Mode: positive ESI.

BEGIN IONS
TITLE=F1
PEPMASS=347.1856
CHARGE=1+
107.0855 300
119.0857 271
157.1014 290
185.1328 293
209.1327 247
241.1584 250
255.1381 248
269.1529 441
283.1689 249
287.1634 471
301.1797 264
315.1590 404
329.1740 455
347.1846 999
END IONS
The ion is C20H27O5+. RT 9.5 min.

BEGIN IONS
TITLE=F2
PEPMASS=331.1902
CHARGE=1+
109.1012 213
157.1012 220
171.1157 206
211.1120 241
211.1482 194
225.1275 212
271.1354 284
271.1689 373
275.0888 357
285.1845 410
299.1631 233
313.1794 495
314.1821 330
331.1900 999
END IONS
Fragment formulas: 313.1794 C20H25O3+, 285.1845 C19H25O2+, 271.1689 C18H23O2+, 211.1120 C15H15O+. The ion is C20H27O4+. RT 9.5 min.

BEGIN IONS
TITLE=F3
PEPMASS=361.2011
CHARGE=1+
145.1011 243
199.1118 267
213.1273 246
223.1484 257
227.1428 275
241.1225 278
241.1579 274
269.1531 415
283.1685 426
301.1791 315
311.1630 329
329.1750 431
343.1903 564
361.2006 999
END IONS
The ion is C21H29O5+. RT 9.5 min.

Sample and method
Source given for the study: environmental samples
Instrument: Q Exactive
Preparation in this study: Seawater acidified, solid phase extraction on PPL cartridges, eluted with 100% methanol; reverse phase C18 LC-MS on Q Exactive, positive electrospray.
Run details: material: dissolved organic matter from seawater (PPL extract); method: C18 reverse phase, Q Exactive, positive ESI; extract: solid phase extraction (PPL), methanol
Dataset: Lab ETNP 2017 and 2018
